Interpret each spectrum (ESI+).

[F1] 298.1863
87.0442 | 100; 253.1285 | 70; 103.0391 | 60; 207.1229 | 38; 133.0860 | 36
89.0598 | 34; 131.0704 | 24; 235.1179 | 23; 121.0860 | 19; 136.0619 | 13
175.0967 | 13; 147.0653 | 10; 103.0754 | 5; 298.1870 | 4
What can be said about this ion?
C12H28NO7+; most likely C12H24O7 as [M+NH4]+. No structure assigned. Class: Carboxylic acids and derivatives. Elutes at 153 s.
Ranked candidates for C12H24O7 [M+NH4]+: 48% CCOC(=O)COCCOCCOCCOCCO; 52% none of these
Peak formulas, by exact mass: m/z 87.0442 C4H7O2+; m/z 89.0598 C4H9O2+; m/z 103.0391 C4H7O3+ (C8H21NO4 lost); m/z 103.0754 C5H11O2+ (C7H17NO5 lost); m/z 121.0860 C5H13O3+ (C7H15NO4 lost); m/z 131.0704 C6H11O3+ (C6H17NO4 lost); m/z 147.0653 C6H11O4+ (C6H17NO3 lost); m/z 207.1229 C9H19O5+ (C3H9NO2 lost); m/z 235.1179 C10H19O6+ (C2H9NO lost); m/z 253.1285 C10H21O7+ (C2H7N lost); m/z 298.1870 C12H28NO7+ (precursor)

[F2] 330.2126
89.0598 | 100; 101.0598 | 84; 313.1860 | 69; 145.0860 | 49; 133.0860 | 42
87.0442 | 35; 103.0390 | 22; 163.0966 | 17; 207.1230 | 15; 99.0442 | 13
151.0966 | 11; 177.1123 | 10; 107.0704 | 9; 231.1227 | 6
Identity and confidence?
C13H32NO8+; most likely C13H28O8 as [M+NH4]+. No structure assigned. Class: Glycerolipids. Elutes at 156 s.
Ranked candidates for C13H28O8 [M+NH4]+: 7% OCCOCCOCCOCC(O)COCCOCCO (in silico); 4% OCCOCCOCCOCCOCC(O)COCCO (in silico); 3% pentaerythritol ethoxylate (3/4 EO/OH), OCCOCC(COCCO)(COCCO)COCCO; 86% none of these
Peak formulas, by exact mass: m/z 87.0442 C4H7O2+; m/z 89.0598 C4H9O2+; m/z 99.0442 C5H7O2+; m/z 101.0598 C5H9O2+; m/z 103.0390 C4H7O3+; m/z 107.0704 C4H11O3+; m/z 145.0860 C7H13O3+ (C6H19NO5 lost); m/z 151.0966 C6H15O4+ (C7H17NO4 lost); m/z 163.0966 C7H15O4+ (C6H17NO4 lost); m/z 177.1123 C8H17O4+ (C5H15NO4 lost); m/z 231.1227 C11H19O5+ (C2H13NO3 lost); m/z 313.1860 C13H29O8+ (NH3 lost)

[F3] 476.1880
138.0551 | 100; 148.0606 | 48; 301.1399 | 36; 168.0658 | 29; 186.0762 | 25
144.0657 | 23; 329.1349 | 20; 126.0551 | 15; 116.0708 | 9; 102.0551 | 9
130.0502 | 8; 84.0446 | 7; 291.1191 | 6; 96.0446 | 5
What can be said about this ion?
Neutral formula C19H29N3O11 ([M+H]+); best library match (anNAM)-Ae, SMILES CC(=O)NC1C2OCC(O2)C(O)C1OC(C)C(=O)NC(C)C(=O)NC(CCC(=O)O)C(=O)O. Class: Carboxylic acids and derivatives. Elutes at 157 s.
Peak formulas, by exact mass: m/z 102.0551 C4H8NO2+; m/z 116.0708 C5H10NO2+; m/z 126.0551 C6H8NO2+; m/z 130.0502 C5H8NO3+; m/z 138.0551 C7H8NO2+; m/z 144.0657 C6H10NO3+; m/z 148.0606 C5H10NO4+; m/z 168.0658 C8H10NO3+; m/z 186.0762 C8H12NO4+; m/z 301.1399 C13H21N2O6+ (C6H9NO5 lost); m/z 329.1349 C14H21N2O7+ (C5H9NO4 lost)

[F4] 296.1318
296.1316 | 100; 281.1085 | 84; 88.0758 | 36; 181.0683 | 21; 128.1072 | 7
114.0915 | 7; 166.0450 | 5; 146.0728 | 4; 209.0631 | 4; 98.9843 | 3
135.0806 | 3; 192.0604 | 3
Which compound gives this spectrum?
C15H22NO3S+; most likely C15H21NO3S as [M+H]+. No structure assigned. Class: Benzene and substituted derivatives. Elutes at 158 s.
Ranked candidates for C15H21NO3S [M+H]+: 22% CS(=O)c1ccc(C(=O)C(C)(C)N2CCOCC2)cc1 (in silico); 78% none of these
Peak formulas, by exact mass: m/z 88.0758 C4H10NO+; m/z 114.0915 C6H12NO+ (C9H10O2S lost); m/z 128.1072 C7H14NO+ (C8H8O2S lost); m/z 181.0683 C10H13OS+ (C5H9NO2 lost); m/z 209.0631 C11H13O2S+ (C4H9NO lost); m/z 281.1085 C14H19NO3S+•; m/z 296.1316 C15H22NO3S+ (precursor)

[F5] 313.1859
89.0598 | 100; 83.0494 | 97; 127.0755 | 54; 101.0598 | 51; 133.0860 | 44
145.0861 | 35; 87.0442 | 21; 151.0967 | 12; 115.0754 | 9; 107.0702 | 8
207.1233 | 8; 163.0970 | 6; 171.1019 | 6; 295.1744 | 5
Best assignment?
C13H29O8+; most likely C13H28O8 as [M+H]+. No structure assigned. Elutes at 159 s.
Peak formulas, by exact mass: m/z 83.0494 C5H7O+; m/z 87.0442 C4H7O2+; m/z 89.0598 C4H9O2+; m/z 101.0598 C5H9O2+; m/z 107.0702 C4H11O3+; m/z 115.0754 C6H11O2+ (C7H18O6 lost); m/z 127.0755 C7H11O2+ (C6H18O6 lost); m/z 145.0861 C7H13O3+ (C6H16O5 lost); m/z 151.0967 C6H15O4+ (C7H14O4 lost); m/z 163.0970 C7H15O4+ (C6H14O4 lost); m/z 171.1019 C9H15O3+ (C4H14O5 lost); m/z 207.1233 C9H19O5+ (C4H10O3 lost)

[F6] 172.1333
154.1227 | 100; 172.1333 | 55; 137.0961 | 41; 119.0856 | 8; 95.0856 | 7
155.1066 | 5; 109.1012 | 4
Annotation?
gabapentin, C9H17NO2, [M+H]+, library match (level 2). SMILES C(C(=O)O)C1(CN)CCCCC1. Elutes at 160 s.
Peak formulas, by exact mass: m/z 95.0856 C7H11+ (C2H7NO2 lost); m/z 109.1012 C8H13+ (CH5NO2 lost); m/z 119.0856 C9H11+ (2 H2O + NH3 lost); m/z 137.0961 C9H13O+ (H2O + NH3 lost); m/z 154.1227 C9H16NO+ (H2O lost); m/z 155.1066 C9H15O2+ (NH3 lost); m/z 172.1333 C9H18NO2+ (precursor)

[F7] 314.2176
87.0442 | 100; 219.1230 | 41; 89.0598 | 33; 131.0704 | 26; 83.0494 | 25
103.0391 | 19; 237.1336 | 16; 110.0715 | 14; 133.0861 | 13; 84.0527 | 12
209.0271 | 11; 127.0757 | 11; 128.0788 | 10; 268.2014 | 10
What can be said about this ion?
Composition C13H32NO7+; not identified further. Another ion of the same compound would help confirm this. Elutes at 161 s.
Peak formulas, by exact mass: m/z 83.0494 C5H7O+; m/z 87.0442 C4H7O2+; m/z 89.0598 C4H9O2+; m/z 103.0391 C4H7O3+; m/z 127.0757 C7H11O2+ (C6H21NO5 lost); m/z 131.0704 C6H11O3+ (C7H21NO4 lost); m/z 219.1230 C10H19O5+ (C3H13NO2 lost); m/z 237.1336 C10H21O6+ (C3H11NO lost)

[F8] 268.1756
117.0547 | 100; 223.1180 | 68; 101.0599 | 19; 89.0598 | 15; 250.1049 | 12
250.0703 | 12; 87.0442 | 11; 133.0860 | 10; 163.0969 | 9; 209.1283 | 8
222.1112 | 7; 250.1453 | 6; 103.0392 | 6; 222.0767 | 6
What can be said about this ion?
C11H26NO6+; most likely C11H22O6 as [M+NH4]+. No structure assigned. Class: Carboxylic acids and derivatives. Elutes at 162 s.
Ranked candidates for C11H22O6 [M+NH4]+: 11% methyl 2-[2-[2-(2-ethoxyethoxy)ethoxy]ethoxy]acetate, CCOCCOCCOCCOCC(=O)OC; 89% none of these
Peak formulas, by exact mass: m/z 87.0442 C4H7O2+ (C7H19NO4 lost); m/z 89.0598 C4H9O2+ (C7H17NO4 lost); m/z 101.0599 C5H9O2+ (C6H17NO4 lost); m/z 103.0392 C4H7O3+ (C7H19NO3 lost); m/z 117.0547 C5H9O3+ (C6H17NO3 lost); m/z 163.0969 C7H15O4+ (C4H11NO2 lost); m/z 223.1180 C9H19O6+ (C2H7N lost)

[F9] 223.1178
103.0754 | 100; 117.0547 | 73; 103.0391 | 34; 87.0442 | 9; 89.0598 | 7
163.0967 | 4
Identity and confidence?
Composition C9H19O6+; not identified further. Class: Carboxylic acids and derivatives. Elutes at 167 s.
Peak formulas, by exact mass: m/z 87.0442 C4H7O2+ (C5H12O4 lost); m/z 89.0598 C4H9O2+ (C5H10O4 lost); m/z 103.0391 C4H7O3+ (C5H12O3 lost); m/z 103.0754 C5H11O2+ (C4H8O4 lost); m/z 117.0547 C5H9O3+ (C4H10O3 lost); m/z 163.0967 C7H15O4+ (C2H4O2 lost)

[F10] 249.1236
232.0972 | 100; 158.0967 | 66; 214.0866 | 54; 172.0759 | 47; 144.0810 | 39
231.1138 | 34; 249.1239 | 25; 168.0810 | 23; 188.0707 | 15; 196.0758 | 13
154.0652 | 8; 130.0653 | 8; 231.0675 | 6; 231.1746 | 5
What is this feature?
Composition C13H17N2O3+; not identified further. Elutes at 167 s.
Peak formulas, by exact mass: m/z 130.0653 C9H8N+ (C4H9NO3 lost); m/z 144.0810 C10H10N+ (C3H7NO3 lost); m/z 154.0652 C11H8N+ (C2H9NO3 lost); m/z 158.0967 C11H12N+ (C2H5NO3 lost); m/z 168.0810 C12H10N+ (CH7NO3 lost); m/z 172.0759 C11H10NO+ (C2H7NO2 lost); m/z 188.0707 C11H10NO2+ (C2H7NO lost); m/z 196.0758 C13H10NO+ (2 H2O + NH3 lost); m/z 214.0866 C13H12NO2+ (H2O + NH3 lost); m/z 231.1138 C13H15N2O2+ (H2O lost); m/z 232.0972 C13H14NO3+ (NH3 lost); m/z 249.1239 C13H17N2O3+ (precursor)

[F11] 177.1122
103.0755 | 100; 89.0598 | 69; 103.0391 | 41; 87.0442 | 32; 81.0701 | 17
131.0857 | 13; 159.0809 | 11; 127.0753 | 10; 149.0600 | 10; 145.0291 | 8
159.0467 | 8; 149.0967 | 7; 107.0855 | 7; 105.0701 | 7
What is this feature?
Composition C8H17O4+; not identified further. Elutes at 168 s.
Peak formulas, by exact mass: m/z 81.0701 C6H9+ (C2H8O4 lost); m/z 87.0442 C4H7O2+ (C4H10O2 lost); m/z 89.0598 C4H9O2+ (C4H8O2 lost); m/z 103.0391 C4H7O3+ (C4H10O lost); m/z 103.0755 C5H11O2+ (C3H6O2 lost); m/z 105.0701 C8H9+ (H8O4 lost); m/z 127.0753 C7H11O2+ (CH6O2 lost)

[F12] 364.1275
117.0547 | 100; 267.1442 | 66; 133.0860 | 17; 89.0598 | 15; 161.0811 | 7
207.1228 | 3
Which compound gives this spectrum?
C11H26NO10S+; most likely C11H22O10S as [M+NH4]+. No structure assigned. Class: Organic sulfuric acids and derivatives. Elutes at 168 s.
Ranked candidates for C11H22O10S [M+NH4]+: 22% COC(=O)COCCOCCOCCOCCOS(=O)(=O)O (in silico); 78% none of these
Peak formulas, by exact mass: m/z 89.0598 C4H9O2+; m/z 117.0547 C5H9O3+; m/z 161.0811 C7H13O4+; m/z 267.1442 C11H23O7+ (H3NO3S lost)

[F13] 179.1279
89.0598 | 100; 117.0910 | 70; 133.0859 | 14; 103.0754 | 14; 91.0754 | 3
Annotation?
Composition C8H19O4+; not identified further. Elutes at 173 s.
Peak formulas, by exact mass: m/z 89.0598 C4H9O2+ (C4H10O2 lost); m/z 103.0754 C5H11O2+ (C3H8O2 lost); m/z 117.0910 C6H13O2+ (C2H6O2 lost)

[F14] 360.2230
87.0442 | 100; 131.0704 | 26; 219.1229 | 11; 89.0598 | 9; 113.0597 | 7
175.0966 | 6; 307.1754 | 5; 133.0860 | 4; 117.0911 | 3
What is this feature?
Composition C14H34NO9+; not identified further. Another ion of the same compound would help confirm this. Elutes at 180 s.
Peak formulas, by exact mass: m/z 87.0442 C4H7O2+; m/z 89.0598 C4H9O2+; m/z 113.0597 C6H9O2+; m/z 131.0704 C6H11O3+; m/z 175.0966 C8H15O4+ (C6H19NO5 lost); m/z 307.1754 C14H27O7+ (2 H2O + NH3 lost)

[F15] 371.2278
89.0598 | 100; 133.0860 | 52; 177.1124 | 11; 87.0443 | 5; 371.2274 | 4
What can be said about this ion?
Composition C16H35O9+; not identified further. Class: Organooxygen compounds. Elutes at 181 s.
Peak formulas, by exact mass: m/z 87.0443 C4H7O2+; m/z 89.0598 C4H9O2+; m/z 177.1124 C8H17O4+ (C8H18O5 lost); m/z 371.2274 C16H35O9+ (precursor)

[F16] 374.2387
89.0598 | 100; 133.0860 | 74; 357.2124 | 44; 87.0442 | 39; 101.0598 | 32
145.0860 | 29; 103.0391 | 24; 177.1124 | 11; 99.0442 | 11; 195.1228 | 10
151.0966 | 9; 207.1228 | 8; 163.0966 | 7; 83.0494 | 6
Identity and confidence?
C15H36NO9+; most likely C15H32O9 as [M+NH4]+. No structure assigned. Class: Glycerolipids. Elutes at 183 s.
Peak formulas, by exact mass: m/z 83.0494 C5H7O+; m/z 87.0442 C4H7O2+; m/z 89.0598 C4H9O2+; m/z 99.0442 C5H7O2+; m/z 101.0598 C5H9O2+; m/z 103.0391 C4H7O3+; m/z 145.0860 C7H13O3+; m/z 151.0966 C6H15O4+; m/z 163.0966 C7H15O4+; m/z 177.1124 C8H17O4+ (C7H19NO5 lost); m/z 195.1228 C8H19O5+ (C7H17NO4 lost); m/z 357.2124 C15H33O9+ (NH3 lost)

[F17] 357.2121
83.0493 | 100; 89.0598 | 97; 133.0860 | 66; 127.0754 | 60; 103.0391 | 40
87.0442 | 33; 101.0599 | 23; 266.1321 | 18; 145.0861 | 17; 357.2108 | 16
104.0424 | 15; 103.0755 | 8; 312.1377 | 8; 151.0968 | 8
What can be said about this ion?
C15H33O9+; most likely C15H32O9 as [M+H]+. No structure assigned. Class: Organooxygen compounds. Elutes at 184 s.
Peak formulas, by exact mass: m/z 83.0493 C5H7O+; m/z 87.0442 C4H7O2+; m/z 89.0598 C4H9O2+; m/z 101.0599 C5H9O2+; m/z 103.0391 C4H7O3+; m/z 103.0755 C5H11O2+; m/z 127.0754 C7H11O2+; m/z 145.0861 C7H13O3+; m/z 151.0968 C6H15O4+; m/z 357.2108 C15H33O9+ (precursor)

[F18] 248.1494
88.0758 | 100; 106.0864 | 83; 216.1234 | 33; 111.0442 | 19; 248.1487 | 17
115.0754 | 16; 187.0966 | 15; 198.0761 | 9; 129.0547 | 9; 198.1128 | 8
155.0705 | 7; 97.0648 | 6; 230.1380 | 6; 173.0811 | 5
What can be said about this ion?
C11H22NO5+; most likely C11H21NO5 as [M+H]+. No structure assigned. Elutes at 185 s.
Ranked candidates for C11H21NO5 [M+H]+: 8% 7-[bis(2-hydroxyethyl)amino]-7-oxoheptanoic acid, O=C(O)CCCCCC(=O)N(CCO)CCO; 6% O=C(O)CCCCCC(=O)OCCNCCO (in silico); 86% none of these
Peak formulas, by exact mass: m/z 88.0758 C4H10NO+ (C7H12O4 lost); m/z 97.0648 C6H9O+ (C5H13NO4 lost); m/z 106.0864 C4H12NO2+ (C7H10O3 lost); m/z 111.0442 C6H7O2+ (C5H15NO3 lost); m/z 115.0754 C6H11O2+ (C5H11NO3 lost); m/z 129.0547 C6H9O3+ (C5H13NO2 lost); m/z 155.0705 C8H11O3+ (C3H11NO2 lost); m/z 173.0811 C8H13O4+ (C3H9NO lost); m/z 187.0966 C9H15O4+ (C2H7NO lost); m/z 198.1128 C10H16NO3+ (CH6O2 lost); m/z 216.1234 C10H18NO4+ (CH4O lost); m/z 230.1380 C11H20NO4+ (H2O lost); m/z 248.1487 C11H22NO5+ (precursor)

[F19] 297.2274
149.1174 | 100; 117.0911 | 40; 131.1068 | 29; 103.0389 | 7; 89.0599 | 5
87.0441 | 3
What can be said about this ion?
Composition C14H33O6+; not identified further. Elutes at 186 s.
Peak formulas, by exact mass: m/z 89.0599 C4H9O2+; m/z 103.0389 C4H7O3+ (C10H26O3 lost); m/z 117.0911 C6H13O2+ (C8H20O4 lost); m/z 131.1068 C7H15O2+ (C7H18O4 lost); m/z 149.1174 C7H17O3+ (C7H16O3 lost)

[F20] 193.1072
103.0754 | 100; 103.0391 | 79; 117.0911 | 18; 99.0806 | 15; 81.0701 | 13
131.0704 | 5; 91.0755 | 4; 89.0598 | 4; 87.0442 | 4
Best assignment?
C8H17O5+; most likely C8H16O5 as [M+H]+. No structure assigned. Elutes at 188 s.
Peak formulas, by exact mass: m/z 81.0701 C6H9+ (C2H8O5 lost); m/z 99.0806 C6H11O+ (C2H6O4 lost); m/z 103.0391 C4H7O3+ (C4H10O2 lost); m/z 103.0754 C5H11O2+ (C3H6O3 lost); m/z 117.0911 C6H13O2+ (C2H4O3 lost); m/z 131.0704 C6H11O3+ (C2H6O2 lost)

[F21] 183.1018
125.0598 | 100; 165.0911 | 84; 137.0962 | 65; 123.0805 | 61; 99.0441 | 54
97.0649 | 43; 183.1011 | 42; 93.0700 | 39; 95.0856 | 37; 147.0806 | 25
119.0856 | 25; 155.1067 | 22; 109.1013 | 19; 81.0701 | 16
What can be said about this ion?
Composition C10H15O3+; not identified further. Elutes at 189 s.
Peak formulas, by exact mass: m/z 81.0701 C6H9+ (C4H6O3 lost); m/z 93.0700 C7H9+ (C3H6O3 lost); m/z 95.0856 C7H11+ (C3H4O3 lost); m/z 97.0649 C6H9O+ (C4H6O2 lost); m/z 99.0441 C5H7O2+ (C5H8O lost); m/z 109.1013 C8H13+ (C2H2O3 lost); m/z 119.0856 C9H11+ (CH2O2 + H2O lost); m/z 123.0805 C8H11O+ (C2H4O2 lost); m/z 125.0598 C7H9O2+ (C3H6O lost); m/z 137.0962 C9H13O+ (CH2O2 lost); m/z 147.0806 C10H11O+ (2 H2O lost); m/z 155.1067 C9H15O2+ (CO lost); m/z 165.0911 C10H13O2+ (H2O lost); m/z 183.1011 C10H15O3+ (precursor)

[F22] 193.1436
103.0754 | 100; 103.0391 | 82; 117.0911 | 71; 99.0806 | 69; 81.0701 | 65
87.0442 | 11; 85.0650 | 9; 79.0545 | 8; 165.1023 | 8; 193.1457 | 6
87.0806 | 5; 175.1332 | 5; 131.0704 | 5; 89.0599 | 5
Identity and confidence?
C9H21O4+; most likely C9H20O4 as [M+H]+. No structure assigned. Class: Organooxygen compounds. Elutes at 190 s.
Peak formulas, by exact mass: m/z 79.0545 C6H7+ (C3H14O4 lost); m/z 81.0701 C6H9+ (C3H12O4 lost); m/z 85.0650 C5H9O+ (C4H12O3 lost); m/z 87.0442 C4H7O2+ (C5H14O2 lost); m/z 87.0806 C5H11O+ (C4H10O3 lost); m/z 89.0599 C4H9O2+ (C5H12O2 lost); m/z 99.0806 C6H11O+ (C3H10O3 lost); m/z 103.0391 C4H7O3+ (C5H14O lost); m/z 103.0754 C5H11O2+ (C4H10O2 lost); m/z 117.0911 C6H13O2+ (C3H8O2 lost); m/z 131.0704 C6H11O3+ (C3H10O lost); m/z 175.1332 C9H19O3+ (H2O lost); m/z 193.1457 C9H21O4+ (precursor)

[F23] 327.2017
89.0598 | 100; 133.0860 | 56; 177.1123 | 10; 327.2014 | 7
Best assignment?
Composition C14H31O8+; not identified further. Class: Organooxygen compounds. Elutes at 191 s.
Peak formulas, by exact mass: m/z 89.0598 C4H9O2+; m/z 177.1123 C8H17O4+ (C6H14O4 lost); m/z 327.2014 C14H31O8+ (precursor)

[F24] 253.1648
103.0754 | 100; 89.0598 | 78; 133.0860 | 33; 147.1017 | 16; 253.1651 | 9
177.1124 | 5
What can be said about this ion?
Composition C11H25O6+; not identified further. Class: Organooxygen compounds. Elutes at 192 s.
Peak formulas, by exact mass: m/z 89.0598 C4H9O2+ (C7H16O4 lost); m/z 103.0754 C5H11O2+ (C6H14O4 lost); m/z 147.1017 C7H15O3+ (C4H10O3 lost); m/z 177.1124 C8H17O4+ (C3H8O2 lost); m/z 253.1651 C11H25O6+ (precursor)

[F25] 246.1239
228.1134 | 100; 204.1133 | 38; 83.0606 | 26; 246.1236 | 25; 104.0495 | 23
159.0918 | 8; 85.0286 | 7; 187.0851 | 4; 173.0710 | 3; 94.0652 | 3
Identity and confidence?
C13H15N3O2, seen as [M+H]+. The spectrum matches 4-Acetamidoantipyrine, CC(=O)Nc1c(C)n(C)n(-c2ccccc2)c1=O (MSI level 2). A positional isomer or stereoisomer could give the same spectrum. Elutes at 195 s.
Peak formulas, by exact mass: m/z 83.0606 C4H7N2+ (C9H9NO2 lost); m/z 94.0652 C6H8N+ (C7H8N2O2 lost); m/z 104.0495 C7H6N+ (C6H10N2O2 lost); m/z 159.0918 C10H11N2+ (C3H5NO2 lost); m/z 173.0710 C10H9N2O+ (C3H7NO lost); m/z 204.1133 C11H14N3O+ (C2H2O lost); m/z 228.1134 C13H14N3O+ (H2O lost); m/z 246.1236 C13H16N3O2+ (precursor)

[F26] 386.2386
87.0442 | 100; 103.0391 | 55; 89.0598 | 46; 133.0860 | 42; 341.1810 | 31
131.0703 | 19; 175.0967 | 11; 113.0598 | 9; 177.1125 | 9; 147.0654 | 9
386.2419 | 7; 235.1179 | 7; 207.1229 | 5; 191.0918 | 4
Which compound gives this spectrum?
C16H36NO9+; most likely C16H32O9 as [M+NH4]+. No structure assigned. Elutes at 198 s.
Ranked candidates for C16H32O9 [M+NH4]+: 16% CCOC(=O)COCCOCCOCCOCCOCCOCCO; 84% none of these
Peak formulas, by exact mass: m/z 87.0442 C4H7O2+; m/z 89.0598 C4H9O2+; m/z 103.0391 C4H7O3+; m/z 113.0598 C6H9O2+; m/z 131.0703 C6H11O3+; m/z 147.0654 C6H11O4+; m/z 175.0967 C8H15O4+; m/z 177.1125 C8H17O4+; m/z 191.0918 C8H15O5+ (C8H21NO4 lost); m/z 207.1229 C9H19O5+ (C7H17NO4 lost); m/z 341.1810 C14H29O9+ (C2H7N lost); m/z 386.2419 C16H36NO9+ (precursor)

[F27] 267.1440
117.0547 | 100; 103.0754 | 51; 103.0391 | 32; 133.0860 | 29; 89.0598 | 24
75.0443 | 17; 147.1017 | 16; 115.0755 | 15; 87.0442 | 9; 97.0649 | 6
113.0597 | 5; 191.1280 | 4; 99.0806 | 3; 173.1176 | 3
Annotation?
Composition C11H23O7+; not identified further. Class: Carboxylic acids and derivatives. Elutes at 198 s.
Peak formulas, by exact mass: m/z 75.0443 C3H7O2+ (C8H16O5 lost); m/z 87.0442 C4H7O2+ (C7H16O5 lost); m/z 89.0598 C4H9O2+ (C7H14O5 lost); m/z 97.0649 C6H9O+ (C5H14O6 lost); m/z 103.0391 C4H7O3+ (C7H16O4 lost); m/z 103.0754 C5H11O2+ (C6H12O5 lost); m/z 113.0597 C6H9O2+ (C5H14O5 lost); m/z 115.0755 C6H11O2+ (C5H12O5 lost); m/z 117.0547 C5H9O3+ (C6H14O4 lost); m/z 147.1017 C7H15O3+ (C4H8O4 lost)

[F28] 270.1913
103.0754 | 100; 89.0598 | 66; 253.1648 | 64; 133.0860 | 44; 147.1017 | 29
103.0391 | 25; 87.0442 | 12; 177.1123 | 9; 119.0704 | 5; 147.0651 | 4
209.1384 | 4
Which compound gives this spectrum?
[M+NH4]+ of C11H24O6: 2,5,8,11,14-Pentaoxahexadecan-16-ol, COCCOCCOCCOCCOCCO. Class: Organooxygen compounds. Elutes at 198 s.
Ranked candidates for C11H24O6 [M+NH4]+: 95% 2,5,8,11,14-Pentaoxahexadecan-16-ol, COCCOCCOCCOCCOCCO; 5% none of these
Peak formulas, by exact mass: m/z 87.0442 C4H7O2+ (C7H21NO4 lost); m/z 89.0598 C4H9O2+ (C7H19NO4 lost); m/z 103.0391 C4H7O3+ (C7H21NO3 lost); m/z 103.0754 C5H11O2+ (C6H17NO4 lost); m/z 119.0704 C5H11O3+ (C6H17NO3 lost); m/z 147.0651 C6H11O4+ (C5H17NO2 lost); m/z 147.1017 C7H15O3+ (C4H13NO3 lost); m/z 177.1123 C8H17O4+ (C3H11NO2 lost); m/z 253.1648 C11H25O6+ (NH3 lost)

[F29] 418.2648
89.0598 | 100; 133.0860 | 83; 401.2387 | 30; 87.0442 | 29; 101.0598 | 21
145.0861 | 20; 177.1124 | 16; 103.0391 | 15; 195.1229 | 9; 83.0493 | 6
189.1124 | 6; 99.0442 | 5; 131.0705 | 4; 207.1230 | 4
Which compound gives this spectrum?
C17H40NO10+; most likely C17H36O10 as [M+NH4]+. No structure assigned. Class: Glycerolipids. Elutes at 202 s.
Ranked candidates for C17H36O10 [M+NH4]+: 8% OCCOCCOCCOCCOCCOCC(O)COCCOCCO (in silico); 7% OCCOCCOCCOCCOCC(O)COCCOCCOCCO (in silico); 85% none of these
Peak formulas, by exact mass: m/z 83.0493 C5H7O+; m/z 87.0442 C4H7O2+; m/z 89.0598 C4H9O2+; m/z 99.0442 C5H7O2+; m/z 101.0598 C5H9O2+; m/z 103.0391 C4H7O3+; m/z 131.0705 C6H11O3+; m/z 145.0861 C7H13O3+; m/z 177.1124 C8H17O4+; m/z 189.1124 C9H17O4+; m/z 195.1229 C8H19O5+; m/z 207.1230 C9H19O5+; m/z 401.2387 C17H37O10+ (NH3 lost)

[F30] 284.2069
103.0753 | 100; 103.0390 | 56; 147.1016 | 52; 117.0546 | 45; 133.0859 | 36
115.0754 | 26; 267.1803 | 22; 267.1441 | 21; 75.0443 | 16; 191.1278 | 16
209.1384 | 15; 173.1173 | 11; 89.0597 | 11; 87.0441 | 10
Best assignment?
C12H30NO6+; most likely C12H26O6 as [M+NH4]+. No structure assigned. Elutes at 202 s.
Peak formulas, by exact mass: m/z 75.0443 C3H7O2+; m/z 87.0441 C4H7O2+ (C8H23NO4 lost); m/z 89.0597 C4H9O2+ (C8H21NO4 lost); m/z 103.0390 C4H7O3+ (C8H23NO3 lost); m/z 103.0753 C5H11O2+ (C7H19NO4 lost); m/z 115.0754 C6H11O2+ (C6H19NO4 lost); m/z 117.0546 C5H9O3+ (C7H21NO3 lost); m/z 147.1016 C7H15O3+ (C5H15NO3 lost); m/z 173.1173 C9H17O3+ (C3H13NO3 lost); m/z 191.1278 C9H19O4+ (C3H11NO2 lost); m/z 209.1384 C9H21O5+ (C3H9NO lost); m/z 267.1803 C12H27O6+ (NH3 lost)

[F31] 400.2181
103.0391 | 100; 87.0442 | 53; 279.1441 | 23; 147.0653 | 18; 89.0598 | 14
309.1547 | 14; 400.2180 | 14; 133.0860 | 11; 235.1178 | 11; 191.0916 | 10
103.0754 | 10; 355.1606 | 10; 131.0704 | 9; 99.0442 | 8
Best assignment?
Ion formula probably C16H34NO10+. Elutes at 205 s.
Peak formulas, by exact mass: m/z 87.0442 C4H7O2+; m/z 89.0598 C4H9O2+; m/z 99.0442 C5H7O2+; m/z 103.0391 C4H7O3+; m/z 103.0754 C5H11O2+; m/z 131.0704 C6H11O3+; m/z 147.0653 C6H11O4+; m/z 191.0916 C8H15O5+; m/z 235.1178 C10H19O6+ (C6H15NO4 lost); m/z 279.1441 C12H23O7+ (C4H11NO3 lost); m/z 309.1547 C13H25O8+ (C3H9NO2 lost); m/z 355.1606 C14H27O10+ (C2H7N lost); m/z 400.2180 C16H34NO10+ (precursor)

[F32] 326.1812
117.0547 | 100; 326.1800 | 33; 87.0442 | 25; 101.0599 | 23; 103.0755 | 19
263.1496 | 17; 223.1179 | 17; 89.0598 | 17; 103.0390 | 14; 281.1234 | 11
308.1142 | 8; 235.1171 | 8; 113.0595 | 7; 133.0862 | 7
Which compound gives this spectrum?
Composition C13H28NO8+; not identified further. Elutes at 206 s.
Peak formulas, by exact mass: m/z 87.0442 C4H7O2+; m/z 89.0598 C4H9O2+; m/z 101.0599 C5H9O2+; m/z 103.0390 C4H7O3+; m/z 103.0755 C5H11O2+; m/z 113.0595 C6H9O2+; m/z 117.0547 C5H9O3+; m/z 223.1179 C9H19O6+ (C4H9NO2 lost); m/z 235.1171 C10H19O6+ (C3H9NO2 lost); m/z 263.1496 C12H23O6+ (CH5NO2 lost); m/z 281.1234 C11H21O8+ (C2H7N lost); m/z 326.1800 C13H28NO8+ (precursor)

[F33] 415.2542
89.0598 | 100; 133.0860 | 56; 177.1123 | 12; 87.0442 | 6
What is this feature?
Formula C18H38O10, ion [M+H]+. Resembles Nonaethylene glycol (OCCOCCOCCOCCOCCOCCOCCOCCOCCO) but not peak for peak; possibly an isomer. Elutes at 207 s.
Peak formulas, by exact mass: m/z 87.0442 C4H7O2+; m/z 89.0598 C4H9O2+; m/z 177.1123 C8H17O4+

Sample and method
Source given for the study: environmental samples
Mass spectrometer: Q Exactive
Material: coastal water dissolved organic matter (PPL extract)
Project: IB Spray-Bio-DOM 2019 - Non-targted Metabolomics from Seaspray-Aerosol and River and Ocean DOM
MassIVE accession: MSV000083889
